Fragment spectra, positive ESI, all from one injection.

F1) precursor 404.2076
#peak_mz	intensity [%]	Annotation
57.0344	2
69.0345	15	C4H5O+
81.0340	3
83.0500	5	C5H7O+
85.0292	4
93.0706	11	C7H9+
105.0704	100	C8H9+
111.0448	4
121.0652	45	C8H9O+
129.0549	5	C6H9O3+
147.0654	5	C6H11O4+
267.1225	7	C14H19O5+
387.1803	13	C22H27O6+ loss of NH3
Call: Ion C22H30NO6+, likely [M+NH4]+ of C22H26O6; structure open. Retention 3.6 min.
Possible structures for C22H26O6 [M+NH4]+ (probability): 0.47 Cc1ccc(C2OC3COC(c4ccc(C)cc4)OC3C(C(O)CO)O2)cc1; 0.09 Cc1ccc(C2OCC(C(O)C(O)C3COC(c4ccc(C)cc4)O3)O2)cc1; 0.04 Cc1ccccc1C1OC2COC(c3ccccc3C)OC2C(C(O)CO)O1; 0.03 Cc1ccc(C2OCC(C3OC(c4ccc(C)cc4)OC3C(O)CO)O2)cc1; 0.37 something else

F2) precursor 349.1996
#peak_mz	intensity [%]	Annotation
82.0032	3
83.0274	2
93.0319	4	C4H6NaO+
116.0420	3
119.0476	4	C6H8NaO+
133.0625	11	C7H10NaO+
203.1406	3	C12H20NaO+
207.0995	22	C10H16NaO3+
247.1311	11	C13H20NaO3+
262.1541	23
309.8445	3
332.1971	11	C18H29NaO4+•
342.1234	2
349.1993	100	C18H30NaO5+ (precursor)
Call: Ion C18H30NaO5+, likely [M+Na]+ of C18H30O5; structure open. Retention 3.6 min.

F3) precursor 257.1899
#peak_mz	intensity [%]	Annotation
93.0705	20	C7H9+
95.0859	14	C7H11+
105.0702	15	C8H9+
107.0858	23	C8H11+
119.0860	20	C9H11+
121.1014	100	C9H13+
133.1012	14	C10H13+
135.0806	46	C9H11O+
145.1010	15	C11H13+
157.1009	13	C12H13+
173.1322	16	C13H17+ loss of C5H8O
199.1479	33	C15H19+ loss of C3H6O
239.1795	12	C18H23+ loss of H2O
257.1895	77	C18H25O+ (precursor)
Call: Composition C18H25O+; not identified further. Retention 3.6 min.

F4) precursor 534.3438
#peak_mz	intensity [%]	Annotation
119.0857	36	C9H11+
121.1015	17	C9H13+
133.1014	22	C10H13+
135.1168	17	C10H15+
159.1169	22	C12H15+
173.1329	30	C13H17+
187.1482	60	C14H19+
201.1638	26	C15H21+
453.3000	100	C29H41O4+ loss of CH7NO3
455.3152	27	C29H43O4+ loss of CH5NO3
481.2946	33	C30H41O5+ loss of 2 H2O + NH3
499.3051	79	C30H43O6+ loss of H2O + NH3
517.3170	18	C30H45O7+ loss of NH3
534.3431	26	C30H48NO7+ (precursor)
Call: Ion C30H48NO7+, likely [M+NH4]+ of C30H44O7; structure open. Retention 3.7 min.

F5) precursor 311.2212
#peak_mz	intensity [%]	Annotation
67.0550	17	C5H7+
81.0705	13	C6H9+
93.0703	12	C7H9+
95.0496	28	C6H7O+
95.0859	27	C7H11+
111.0444	19	C6H7O2+
111.0809	13	C7H11O+
119.0859	12	C9H11+
149.0958	12	C10H13O+
155.1066	19	C9H15O2+
163.1113	15	C11H15O+
223.1327	20	C13H19O3+ loss of C5H12O
275.2005	27	C18H27O2+ loss of 2 H2O
293.2107	100	C18H29O3+ loss of H2O
Call: Composition C18H31O4+; not identified further. Retention 3.8 min.

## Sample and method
Source: Balakata baccata
MS platform: Q Exactive
Sample: extract: ethyl acetate (100%); material: leaves; method: Q Exactive, reverse phase C18, ESI positive
Dataset: sdiv ecometabolomics toydataset
Keywords: ecometabolomics
